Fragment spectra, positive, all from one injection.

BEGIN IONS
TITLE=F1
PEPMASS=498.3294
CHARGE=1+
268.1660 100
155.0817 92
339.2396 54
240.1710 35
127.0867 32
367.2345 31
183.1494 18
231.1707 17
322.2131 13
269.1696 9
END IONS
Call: C24H44N5O6+; most likely C24H43N5O6 as [M+H]+. No structure assigned. It comes off at 3.2 min.
Peaks:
m/z 127.0867 C6H11N2O+
m/z 155.0817 C7H11N2O2+
m/z 183.1494 C10H19N2O+
m/z 231.1707 C11H23N2O3+
m/z 240.1710 C12H22N3O2+
m/z 268.1660 C13H22N3O3+
m/z 322.2131 C17H28N3O3+
m/z 339.2396 C17H31N4O3+
m/z 367.2345 C18H31N4O4+

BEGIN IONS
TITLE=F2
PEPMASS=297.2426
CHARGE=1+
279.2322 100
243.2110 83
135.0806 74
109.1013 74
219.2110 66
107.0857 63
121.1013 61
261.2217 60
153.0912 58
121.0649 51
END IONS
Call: The ion is C18H33O3+. It comes off at 6.3 min.
Peaks:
m/z 107.0857 C8H11+
m/z 109.1013 C8H13+
m/z 121.0649 C8H9O+
m/z 121.1013 C9H13+
m/z 135.0806 C9H11O+
m/z 153.0912 C9H13O2+
m/z 219.2110 C16H27+ loss of C2H6O3
m/z 243.2110 C18H27+ loss of 3 H2O
m/z 261.2217 C18H29O+ loss of 2 H2O
m/z 279.2322 C18H31O2+ loss of H2O

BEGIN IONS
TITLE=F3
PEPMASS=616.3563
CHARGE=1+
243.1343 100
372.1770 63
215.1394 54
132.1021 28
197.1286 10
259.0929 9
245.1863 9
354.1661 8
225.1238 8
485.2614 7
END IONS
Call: C28H50N5O10+; most likely C28H49N5O10 as [M+H]+. No structure assigned. It comes off at 3.3 min.
Peaks:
m/z 132.1021 C6H14NO2+
m/z 197.1286 C10H17N2O2+
m/z 215.1394 C10H19N2O3+
m/z 225.1238 C11H17N2O3+
m/z 243.1343 C11H19N2O4+
m/z 245.1863 C12H25N2O3+
m/z 259.0929 C10H15N2O6+
m/z 354.1661 C16H24N3O6+
m/z 372.1770 C16H26N3O7+
m/z 485.2614 C22H37N4O8+

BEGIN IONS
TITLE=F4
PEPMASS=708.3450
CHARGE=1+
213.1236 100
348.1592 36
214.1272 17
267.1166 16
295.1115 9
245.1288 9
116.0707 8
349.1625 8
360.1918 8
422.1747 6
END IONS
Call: Unknown. It comes off at 3.4 min.

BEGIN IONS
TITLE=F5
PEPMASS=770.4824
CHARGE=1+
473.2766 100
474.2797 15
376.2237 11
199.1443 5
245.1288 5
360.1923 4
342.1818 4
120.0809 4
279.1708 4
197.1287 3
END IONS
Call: C40H64N7O8+; most likely C40H63N7O8 as [M+H]+. No structure assigned. It comes off at 4.2 min.
Structure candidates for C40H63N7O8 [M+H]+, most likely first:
CC(C)CC(NC(=O)C(Cc1ccccc1)NC(=O)C1CCCN1C(=O)C1CCCN1C(=O)C(NC(=O)C(NC(=O)C(N)C(C)C)C(C)C)C(C)C)C(=O)O (in silico), p=0.15
something else, p=0.85
Peaks:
m/z 199.1443 C10H19N2O2+
m/z 245.1288 C14H17N2O2+
m/z 342.1818 C19H24N3O3+
m/z 473.2766 C25H37N4O5+

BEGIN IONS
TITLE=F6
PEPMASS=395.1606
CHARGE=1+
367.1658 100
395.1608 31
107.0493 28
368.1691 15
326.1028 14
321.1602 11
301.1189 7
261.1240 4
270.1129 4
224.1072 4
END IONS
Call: C22H23N2O5+; most likely C22H22N2O5 as [M+H]+. No structure assigned. It comes off at 5.4 min.
Peaks:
m/z 107.0493 C7H7O+
m/z 301.1189 C16H17N2O4+ loss of C6H6O
m/z 321.1602 C20H21N2O2+ loss of C2H2O3
m/z 326.1028 C18H16NO5+ loss of C4H7N
m/z 367.1658 C21H23N2O4+ loss of CO
m/z 395.1608 precursor

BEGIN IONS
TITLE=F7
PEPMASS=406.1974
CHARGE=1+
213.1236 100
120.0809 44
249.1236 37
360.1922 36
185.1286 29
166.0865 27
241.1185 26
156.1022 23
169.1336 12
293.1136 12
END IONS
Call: C20H28N3O6+; most likely C20H27N3O6 as [M+H]+. No structure assigned. It comes off at 3.3 min.
Peaks:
m/z 156.1022 C8H14NO2+
m/z 166.0865 C9H12NO2+
m/z 169.1336 C9H17N2O+
m/z 185.1286 C9H17N2O2+
m/z 213.1236 C10H17N2O3+
m/z 241.1185 C11H17N2O4+
m/z 249.1236 C13H17N2O3+
m/z 293.1136 C14H17N2O5+
m/z 360.1922 C19H26N3O4+ loss of CH2O2

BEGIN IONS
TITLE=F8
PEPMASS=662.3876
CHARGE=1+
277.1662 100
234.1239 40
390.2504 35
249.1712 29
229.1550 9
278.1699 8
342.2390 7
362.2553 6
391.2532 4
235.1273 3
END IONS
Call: No annotation. It comes off at 3.9 min.

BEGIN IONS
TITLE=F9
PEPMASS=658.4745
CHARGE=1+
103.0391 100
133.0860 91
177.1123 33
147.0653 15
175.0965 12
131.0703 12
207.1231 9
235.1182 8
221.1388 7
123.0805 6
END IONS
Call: C32H68NO12+; most likely C32H64O12 as [M+NH4]+. No structure assigned. It comes off at 7.8 min.
Structure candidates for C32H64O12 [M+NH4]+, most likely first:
CCCCCCCCCCCCOCCOCCOCCOCCOCCOCCOCCOCCOCCOCC(=O)O, p=0.16
CCCCCCCCOCCOCCOCCOCCOCCOCCOCCOCCOCCOCC(=O)OC(C)(C)C, p=0.13
CCCCCCCCCCCCOC(=O)COCCOCCOCCOCCOCCOCCOCCOCCOCCO (in silico), p=0.04
something else, p=0.67
Peaks:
m/z 103.0391 C4H7O3+
m/z 123.0805 C8H11O+
m/z 131.0703 C6H11O3+
m/z 133.0860 C6H13O3+
m/z 147.0653 C6H11O4+
m/z 175.0965 C8H15O4+
m/z 177.1123 C8H17O4+
m/z 207.1231 C9H19O5+
m/z 221.1388 C10H21O5+
m/z 235.1182 C10H19O6+

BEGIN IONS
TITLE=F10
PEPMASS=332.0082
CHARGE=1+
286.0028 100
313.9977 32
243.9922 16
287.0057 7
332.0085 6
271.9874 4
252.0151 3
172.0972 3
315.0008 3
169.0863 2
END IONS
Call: C12H14NO4S3+; most likely C12H13NO4S3 as [M+H]+. No structure assigned. Likely class: Benzothiazines. It comes off at 4.0 min.
Peaks:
m/z 243.9922 C9H10NOS3+ loss of C3H4O3
m/z 286.0028 C11H12NO2S3+ loss of CH2O2
m/z 313.9977 C12H12NO3S3+ loss of H2O
m/z 332.0085 precursor

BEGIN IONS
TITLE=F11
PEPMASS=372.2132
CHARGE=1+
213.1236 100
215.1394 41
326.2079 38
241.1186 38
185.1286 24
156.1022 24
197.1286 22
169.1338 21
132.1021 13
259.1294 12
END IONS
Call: C17H30N3O6+; most likely C17H29N3O6 as [M+H]+. No structure assigned. It comes off at 3.1 min.
Peaks:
m/z 132.1021 C6H14NO2+
m/z 156.1022 C8H14NO2+
m/z 169.1338 C9H17N2O+
m/z 185.1286 C9H17N2O2+
m/z 197.1286 C10H17N2O2+
m/z 213.1236 C10H17N2O3+
m/z 215.1394 C10H19N2O3+
m/z 241.1186 C11H17N2O4+
m/z 259.1294 C11H19N2O5+
m/z 326.2079 C16H28N3O4+ loss of CH2O2

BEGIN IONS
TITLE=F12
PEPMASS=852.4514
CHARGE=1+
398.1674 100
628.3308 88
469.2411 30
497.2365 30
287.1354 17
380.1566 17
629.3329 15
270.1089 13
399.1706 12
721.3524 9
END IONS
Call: Unassigned. It comes off at 3.5 min.

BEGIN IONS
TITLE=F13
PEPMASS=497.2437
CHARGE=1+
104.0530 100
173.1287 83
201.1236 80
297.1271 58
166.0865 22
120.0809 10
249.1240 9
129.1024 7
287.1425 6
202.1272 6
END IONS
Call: C23H37N4O6S+; most likely C23H36N4O6S as [M+H]+. No structure assigned. It comes off at 3.2 min.
Peaks:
m/z 104.0530 C4H10NS+
m/z 166.0865 C9H12NO2+
m/z 173.1287 C8H17N2O2+
m/z 201.1236 C9H17N2O3+
m/z 249.1240 C13H17N2O3+
m/z 297.1271 C14H21N2O3S+

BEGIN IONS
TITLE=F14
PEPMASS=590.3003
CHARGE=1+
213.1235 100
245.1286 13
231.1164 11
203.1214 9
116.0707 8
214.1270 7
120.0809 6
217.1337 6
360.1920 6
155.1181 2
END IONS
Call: C29H44N5O6S+; most likely C29H43N5O6S as [M+H]+. No structure assigned. It comes off at 3.5 min.
Structure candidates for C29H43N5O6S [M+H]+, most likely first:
CSCCC(NC(=O)C(N)C(C)C)C(=O)NC(Cc1ccccc1)C(=O)N1CCCC1C(=O)N1CCCC1C(=O)O (in silico), p=0.20
something else, p=0.80
Peaks:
m/z 116.0707 C5H10NO2+
m/z 203.1214 C9H19N2OS+
m/z 213.1235 C10H17N2O3+
m/z 217.1337 C13H17N2O+
m/z 245.1286 C14H17N2O2+

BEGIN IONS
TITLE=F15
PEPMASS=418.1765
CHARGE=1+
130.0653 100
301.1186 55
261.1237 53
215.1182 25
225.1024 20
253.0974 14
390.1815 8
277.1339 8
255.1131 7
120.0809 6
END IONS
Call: C24H24N3O4+; most likely C24H23N3O4 as [M+H]+. No structure assigned. It comes off at 6.2 min.
Peaks:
m/z 130.0653 C9H8N+
m/z 215.1182 C13H15N2O+
m/z 225.1024 C14H13N2O+
m/z 253.0974 C15H13N2O2+
m/z 255.1131 C15H15N2O2+
m/z 261.1237 C14H17N2O3+
m/z 277.1339 C18H17N2O+
m/z 301.1186 C16H17N2O4+
m/z 390.1815 C23H24N3O3+ loss of CO

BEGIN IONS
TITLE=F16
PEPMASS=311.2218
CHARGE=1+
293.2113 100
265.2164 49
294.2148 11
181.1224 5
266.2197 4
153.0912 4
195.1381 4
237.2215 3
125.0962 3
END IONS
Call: The ion is C18H31O4+. It comes off at 6.8 min.
Peaks:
m/z 181.1224 C11H17O2+
m/z 265.2164 C17H29O2+ loss of CH2O2
m/z 293.2113 C18H29O3+ loss of H2O

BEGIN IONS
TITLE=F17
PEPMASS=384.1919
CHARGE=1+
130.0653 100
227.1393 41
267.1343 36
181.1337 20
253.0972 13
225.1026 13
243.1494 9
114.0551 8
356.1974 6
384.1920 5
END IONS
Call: C21H26N3O4+; most likely C21H25N3O4 as [M+H]+. No structure assigned. It comes off at 6.4 min.
Peaks:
m/z 114.0551 C5H8NO2+
m/z 130.0653 C9H8N+
m/z 181.1337 C10H17N2O+
m/z 225.1026 C14H13N2O+
m/z 227.1393 C11H19N2O3+
m/z 243.1494 C15H19N2O+
m/z 253.0972 C15H13N2O2+
m/z 267.1343 C13H19N2O4+
m/z 356.1974 C20H26N3O3+ loss of CO
m/z 384.1920 precursor

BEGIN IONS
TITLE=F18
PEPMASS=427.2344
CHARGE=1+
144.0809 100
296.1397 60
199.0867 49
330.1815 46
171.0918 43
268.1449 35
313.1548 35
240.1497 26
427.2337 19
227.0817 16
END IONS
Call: C23H31N4O4+; most likely C23H30N4O4 as [M+H]+. No structure assigned. Likely class: Carboxylic acids and derivatives. It comes off at 3.5 min.
Peaks:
m/z 144.0809 C10H10N+
m/z 171.0918 C11H11N2+
m/z 199.0867 C12H11N2O+
m/z 227.0817 C13H11N2O2+
m/z 240.1497 C15H18N3+
m/z 268.1449 C16H18N3O+
m/z 296.1397 C17H18N3O2+
m/z 313.1548 C18H21N2O3+
m/z 330.1815 C18H24N3O3+ loss of C5H7NO
m/z 427.2337 precursor

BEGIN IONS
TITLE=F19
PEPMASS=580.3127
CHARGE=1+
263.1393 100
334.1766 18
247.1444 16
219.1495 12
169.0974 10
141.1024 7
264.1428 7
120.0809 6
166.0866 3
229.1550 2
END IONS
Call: C31H42N5O6+; most likely C31H41N5O6 as [M+H]+. No structure assigned. It comes off at 3.6 min.
Structure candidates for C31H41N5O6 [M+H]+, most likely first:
CC(NC(=O)C(NC(=O)C(N)Cc1ccccc1)C(C)C)C(=O)N1CCCC1C(=O)NC(Cc1ccccc1)C(=O)O (in silico), p=0.21
something else, p=0.79
Peaks:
m/z 141.1024 C7H13N2O+
m/z 169.0974 C8H13N2O2+
m/z 219.1495 C13H19N2O+
m/z 247.1444 C14H19N2O2+
m/z 263.1393 C14H19N2O3+
m/z 334.1766 C17H24N3O4+

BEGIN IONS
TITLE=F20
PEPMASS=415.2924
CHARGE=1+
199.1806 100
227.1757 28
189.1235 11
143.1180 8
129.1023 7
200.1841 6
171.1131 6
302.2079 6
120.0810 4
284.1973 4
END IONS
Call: C20H39N4O5+; most likely C20H38N4O5 as [M+H]+. No structure assigned. It comes off at 3.1 min.
Peaks:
m/z 143.1180 C7H15N2O+
m/z 171.1131 C8H15N2O2+
m/z 189.1235 C8H17N2O3+
m/z 199.1806 C11H23N2O+
m/z 227.1757 C12H23N2O2+
m/z 284.1973 C14H26N3O3+
m/z 302.2079 C14H28N3O4+

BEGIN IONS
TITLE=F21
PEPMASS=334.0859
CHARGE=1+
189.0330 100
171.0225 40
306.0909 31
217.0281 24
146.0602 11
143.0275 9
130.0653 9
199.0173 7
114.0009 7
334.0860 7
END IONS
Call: C15H16N3O4S+; most likely C15H15N3O4S as [M+H]+. No structure assigned. It comes off at 3.2 min.
Structure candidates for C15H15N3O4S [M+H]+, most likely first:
O=C(O)CNC(=O)C1CSC(c2c[nH]c3ccccc23)C(=O)N1 (in silico), p=0.15
O=CN1C(C(=O)NCC(=O)O)CSC1c1c[nH]c2ccccc12 (in silico), p=0.03
something else, p=0.82
Peaks:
m/z 114.0009 C4H4NOS+
m/z 130.0653 C9H8N+
m/z 143.0275 C5H7N2OS+
m/z 146.0602 C9H8NO+
m/z 199.0173 C7H7N2O3S+
m/z 217.0281 C7H9N2O4S+
m/z 306.0909 C14H16N3O3S+ loss of CO
m/z 334.0860 precursor

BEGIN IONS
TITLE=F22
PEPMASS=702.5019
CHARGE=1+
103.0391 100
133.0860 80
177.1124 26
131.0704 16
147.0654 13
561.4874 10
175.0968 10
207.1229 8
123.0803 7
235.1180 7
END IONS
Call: C34H72NO13+; most likely C34H68O13 as [M+NH4]+. No structure assigned. It comes off at 7.7 min.
Structure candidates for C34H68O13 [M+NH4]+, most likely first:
CCCCCCCCOCCOCCOCCOCCOCCOCCOCCOCCOCCOCCOCC(=O)OC(C)(C)C, p=0.19
CCCCCCCCCCCCOCCOCCOCCOCCOCCOCCOCCOCCOCCOCCOCC(=O)O, p=0.10
CCCCCCCCCCCCOC(=O)COCCOCCOCCOCCOCCOCCOCCOCCOCCOCCO (in silico), p=0.03
something else, p=0.68
Peaks:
m/z 103.0391 C4H7O3+
m/z 123.0803 C8H11O+
m/z 131.0704 C6H11O3+
m/z 133.0860 C6H13O3+
m/z 147.0654 C6H11O4+
m/z 175.0968 C8H15O4+
m/z 177.1124 C8H17O4+
m/z 207.1229 C9H19O5+
m/z 235.1180 C10H19O6+

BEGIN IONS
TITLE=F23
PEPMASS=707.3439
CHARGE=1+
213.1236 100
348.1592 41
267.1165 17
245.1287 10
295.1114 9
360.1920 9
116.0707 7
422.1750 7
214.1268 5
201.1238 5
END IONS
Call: C33H51N6O9S+; most likely C33H50N6O9S as [M+H]+. No structure assigned. Likely class: Polypeptides. It comes off at 3.3 min.
Structure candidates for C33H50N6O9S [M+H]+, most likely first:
CC(C)C(NC(=O)C(N)C(C)O)C(=O)NC(CCS(C)=O)C(=O)NC(Cc1ccccc1)C(=O)N1CCCC1C(=O)N1CCCC1C(=O)O (in silico), p=0.11
something else, p=0.89
Peaks:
m/z 116.0707 C5H10NO2+
m/z 201.1238 C9H17N2O3+
m/z 213.1236 C10H17N2O3+
m/z 245.1287 C14H17N2O2+
m/z 422.1750 C20H28N3O5S+

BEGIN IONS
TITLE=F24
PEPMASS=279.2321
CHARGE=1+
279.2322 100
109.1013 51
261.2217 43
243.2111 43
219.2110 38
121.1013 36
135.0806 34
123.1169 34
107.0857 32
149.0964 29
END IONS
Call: The ion is C18H31O2+. It comes off at 6.4 min.
Peaks:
m/z 107.0857 C8H11+
m/z 109.1013 C8H13+
m/z 121.1013 C9H13+
m/z 123.1169 C9H15+
m/z 135.0806 C9H11O+
m/z 149.0964 C10H13O+
m/z 219.2110 C16H27+ loss of C2H4O2
m/z 243.2111 C18H27+ loss of 2 H2O
m/z 261.2217 C18H29O+ loss of H2O
m/z 279.2322 precursor

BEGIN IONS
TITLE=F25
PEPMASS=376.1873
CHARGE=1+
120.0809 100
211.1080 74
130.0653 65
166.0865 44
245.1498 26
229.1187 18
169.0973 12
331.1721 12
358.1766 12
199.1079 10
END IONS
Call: The ion is C19H26N3O5+. It comes off at 3.7 min.
Peaks:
m/z 130.0653 C9H8N+
m/z 166.0865 C9H12NO2+
m/z 169.0973 C8H13N2O2+
m/z 199.1079 C9H15N2O3+
m/z 211.1080 C10H15N2O3+
m/z 229.1187 C10H17N2O4+
m/z 245.1498 C11H21N2O4+
m/z 358.1766 C19H24N3O4+ loss of H2O

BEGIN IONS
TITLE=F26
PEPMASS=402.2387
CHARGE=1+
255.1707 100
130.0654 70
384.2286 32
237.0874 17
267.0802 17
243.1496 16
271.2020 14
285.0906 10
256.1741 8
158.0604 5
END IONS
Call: C22H32N3O4+; most likely C22H31N3O4 as [M+H]+. No structure assigned. It comes off at 5.6 min.
Peaks:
m/z 130.0654 C9H8N+
m/z 158.0604 C10H8NO+
m/z 237.0874 C11H13N2O4+
m/z 243.1496 C15H19N2O+
m/z 255.1707 C13H23N2O3+
m/z 271.2020 C14H27N2O3+
m/z 384.2286 C22H30N3O3+ loss of H2O

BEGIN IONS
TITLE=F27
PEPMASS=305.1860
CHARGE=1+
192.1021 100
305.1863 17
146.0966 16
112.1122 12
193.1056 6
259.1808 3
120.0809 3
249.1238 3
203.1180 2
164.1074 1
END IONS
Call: C17H25N2O3+; most likely C17H24N2O3 as [M+H]+. No structure assigned. It comes off at 3.3 min.
Peaks:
m/z 112.1122 C7H14N+
m/z 146.0966 C10H12N+
m/z 192.1021 C11H14NO2+
m/z 305.1863 precursor

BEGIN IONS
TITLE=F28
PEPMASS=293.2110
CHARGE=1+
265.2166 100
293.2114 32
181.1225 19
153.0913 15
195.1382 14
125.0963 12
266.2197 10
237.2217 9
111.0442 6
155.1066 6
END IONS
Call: Tentative composition C18H29O3+. It comes off at 6.8 min.
Peaks:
m/z 111.0442 C6H7O2+
m/z 125.0963 C8H13O+
m/z 153.0913 C9H13O2+
m/z 155.1066 C9H15O2+
m/z 181.1225 C11H17O2+
m/z 195.1382 C12H19O2+ loss of C6H10O
m/z 237.2217 C16H29O+ loss of C2O2
m/z 265.2166 C17H29O2+ loss of CO
m/z 293.2114 precursor

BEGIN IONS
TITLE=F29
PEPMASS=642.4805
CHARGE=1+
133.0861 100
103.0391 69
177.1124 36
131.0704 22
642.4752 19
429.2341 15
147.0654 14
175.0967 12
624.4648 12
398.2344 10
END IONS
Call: C32H68NO11+; most likely C32H64O11 as [M+NH4]+. No structure assigned. Likely class: Carboxylic acids and derivatives. It comes off at 7.8 min.
Structure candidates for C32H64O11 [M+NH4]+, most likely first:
CCCCCCCCCCCCCCOCCOCCOCCOCCOCCOCCOCCOCCOCC(=O)O, p=0.07
CCCCCCCCCCOCCOCCOCCOCCOCCOCCOCCOCCOCC(=O)OC(C)(C)C, p=0.05
something else, p=0.88
Peaks:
m/z 103.0391 C4H7O3+
m/z 131.0704 C6H11O3+
m/z 133.0861 C6H13O3+
m/z 147.0654 C6H11O4+
m/z 175.0967 C8H15O4+
m/z 177.1124 C8H17O4+
m/z 429.2341 C18H37O11+
m/z 642.4752 precursor

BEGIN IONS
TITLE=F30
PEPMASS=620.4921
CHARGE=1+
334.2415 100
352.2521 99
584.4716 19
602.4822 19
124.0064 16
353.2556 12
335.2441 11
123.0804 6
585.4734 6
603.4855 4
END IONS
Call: C34H70NO6S+; most likely C34H69NO6S as [M+H]+. No structure assigned. It comes off at 7.7 min.
Structure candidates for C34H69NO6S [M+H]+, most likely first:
Sulfobacin A, CC(C)CCCCCCCCCCCC(O)CC(=O)NC(CS(=O)(=O)O)C(O)CCCCCCCCCCCC(C)C, p=0.41
CCCCCCCCCCCCCCCC(O)C(=O)NC(CS(=O)(=O)O)C(O)CCCCCCCCCCCCCC, p=0.08
something else, p=0.51
Peaks:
m/z 123.0804 C8H11O+
m/z 124.0064 C2H6NO3S+
m/z 334.2415 C17H36NO3S+
m/z 352.2521 C17H38NO4S+
m/z 584.4716 C34H66NO4S+ loss of 2 H2O
m/z 602.4822 C34H68NO5S+ loss of H2O

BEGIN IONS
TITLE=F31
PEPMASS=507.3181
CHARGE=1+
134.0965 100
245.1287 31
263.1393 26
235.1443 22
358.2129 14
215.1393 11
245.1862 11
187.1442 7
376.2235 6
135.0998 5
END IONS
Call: C26H43N4O6+; most likely C26H42N4O6 as [M+H]+. No structure assigned. It comes off at 3.7 min.
Peaks:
m/z 134.0965 C9H12N+
m/z 187.1442 C9H19N2O2+
m/z 215.1393 C10H19N2O3+
m/z 235.1443 C13H19N2O2+
m/z 245.1287 C14H17N2O2+
m/z 245.1862 C12H25N2O3+
m/z 263.1393 C14H19N2O3+
m/z 358.2129 C20H28N3O3+
m/z 376.2235 C20H30N3O4+

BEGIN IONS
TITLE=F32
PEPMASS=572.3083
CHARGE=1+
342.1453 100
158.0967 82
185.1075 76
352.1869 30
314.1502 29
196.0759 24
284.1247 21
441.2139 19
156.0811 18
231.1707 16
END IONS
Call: C29H42N5O7+; most likely C29H41N5O7 as [M+H]+. No structure assigned. It comes off at 3.9 min.
Peaks:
m/z 156.0811 C11H10N+
m/z 158.0967 C11H12N+
m/z 185.1075 C12H13N2+
m/z 196.0759 C13H10NO+
m/z 231.1707 C11H23N2O3+
m/z 284.1247 C12H18N3O5+
m/z 314.1502 C17H20N3O3+
m/z 342.1453 C18H20N3O4+
m/z 352.1869 C17H26N3O5+
m/z 441.2139 C23H29N4O5+

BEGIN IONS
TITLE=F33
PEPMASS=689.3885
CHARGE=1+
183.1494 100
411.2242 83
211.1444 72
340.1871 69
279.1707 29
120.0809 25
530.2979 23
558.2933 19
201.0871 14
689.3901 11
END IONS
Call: C34H53N6O9+; most likely C34H52N6O9 as [M+H]+. No structure assigned. Likely class: Polypeptides. It comes off at 3.8 min.
Peaks:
m/z 183.1494 C10H19N2O+
m/z 201.0871 C8H13N2O4+
m/z 211.1444 C11H19N2O2+
m/z 279.1707 C15H23N2O3+
m/z 340.1871 C16H26N3O5+
m/z 411.2242 C19H31N4O6+
m/z 530.2979 C27H40N5O6+
m/z 558.2933 C28H40N5O7+
m/z 689.3901 precursor

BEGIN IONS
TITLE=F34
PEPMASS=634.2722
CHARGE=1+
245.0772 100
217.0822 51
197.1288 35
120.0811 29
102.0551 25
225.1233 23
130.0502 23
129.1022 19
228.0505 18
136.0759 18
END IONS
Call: C29H40N5O11+; most likely C29H39N5O11 as [M+H]+. No structure assigned. It comes off at 3.4 min.
Peaks:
m/z 102.0551 C4H8NO2+
m/z 130.0502 C5H8NO3+
m/z 136.0759 C8H10NO+
m/z 197.1288 C10H17N2O2+
m/z 217.0822 C8H13N2O5+
m/z 225.1233 C11H17N2O3+
m/z 228.0505 C9H10NO6+
m/z 245.0772 C9H13N2O6+

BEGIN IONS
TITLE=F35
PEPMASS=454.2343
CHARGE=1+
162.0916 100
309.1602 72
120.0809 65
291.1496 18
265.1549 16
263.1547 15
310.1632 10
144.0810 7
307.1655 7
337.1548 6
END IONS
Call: C25H32N3O5+; most likely C25H31N3O5 as [M+H]+. No structure assigned. It comes off at 5.0 min.
Structure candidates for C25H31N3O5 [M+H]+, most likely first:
CC(C)C(NC(=O)C(Cc1ccccc1)NC(=O)C(Cc1ccccc1)NCC=O)C(=O)O (in silico), p=0.13
CC(=O)NC(Cc1ccccc1)C(=O)NC(Cc1ccccc1)C(=O)NC(C(=O)O)C(C)C (in silico), p=0.04
something else, p=0.83
Peaks:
m/z 144.0810 C10H10N+
m/z 162.0916 C10H12NO+
m/z 263.1547 C18H19N2+
m/z 265.1549 C14H21N2O3+
m/z 291.1496 C19H19N2O+
m/z 307.1655 C16H23N2O4+
m/z 309.1602 C19H21N2O2+
m/z 337.1548 C20H21N2O3+

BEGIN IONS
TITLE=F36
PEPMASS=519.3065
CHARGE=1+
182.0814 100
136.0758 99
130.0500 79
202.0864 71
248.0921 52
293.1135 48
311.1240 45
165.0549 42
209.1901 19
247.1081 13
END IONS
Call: The ion is C28H43N2O7+. Likely class: Carboxylic acids and derivatives. It comes off at 6.9 min.
Peaks:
m/z 130.0500 C5H8NO3+
m/z 136.0758 C8H10NO+
m/z 165.0549 C9H9O3+
m/z 182.0814 C9H12NO3+
m/z 202.0864 C12H12NO2+
m/z 209.1901 C14H25O+
m/z 247.1081 C13H15N2O3+
m/z 248.0921 C13H14NO4+
m/z 293.1135 C14H17N2O5+
m/z 311.1240 C14H19N2O6+

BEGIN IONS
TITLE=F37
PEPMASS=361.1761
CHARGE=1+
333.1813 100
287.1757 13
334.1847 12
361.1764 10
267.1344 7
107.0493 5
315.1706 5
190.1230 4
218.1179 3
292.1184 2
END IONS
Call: C19H25N2O5+; most likely C19H24N2O5 as [M+H]+. No structure assigned. It comes off at 5.4 min.
Peaks:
m/z 107.0493 C7H7O+
m/z 267.1344 C13H19N2O4+ loss of C6H6O
m/z 287.1757 C17H23N2O2+ loss of C2H2O3
m/z 315.1706 C18H23N2O3+ loss of CH2O2
m/z 333.1813 C18H25N2O4+ loss of CO
m/z 361.1764 precursor

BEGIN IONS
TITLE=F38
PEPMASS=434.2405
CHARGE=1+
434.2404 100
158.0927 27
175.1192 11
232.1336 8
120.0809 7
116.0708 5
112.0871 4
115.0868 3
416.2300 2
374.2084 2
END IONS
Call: C21H32N5O5+; most likely C21H31N5O5 as [M+H]+. No structure assigned. It comes off at 4.1 min.
Peaks:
m/z 112.0871 C5H10N3+
m/z 115.0868 C5H11N2O+
m/z 116.0708 C5H10NO2+
m/z 158.0927 C6H12N3O2+
m/z 175.1192 C6H15N4O2+
m/z 232.1336 C14H18NO2+
m/z 374.2084 C20H28N3O4+ loss of CH4N2O
m/z 416.2300 C21H30N5O4+ loss of H2O
m/z 434.2404 precursor

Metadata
Organism: Pseudomonas sp. GV054
Mass spectrometer: Q Exactive
Study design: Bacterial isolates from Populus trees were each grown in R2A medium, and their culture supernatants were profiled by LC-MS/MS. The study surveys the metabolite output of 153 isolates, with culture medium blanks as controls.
Sample: strain: Pseudomonas sp. GV054; extract: methanol-water (1:1); material: culture supernatant; medium: R2A; method: C18 reverse phase, positive mode, Q Exactive
Data set: Populus trees 153 microbial isolates
Keywords: Populus tree, Plant-microbiome
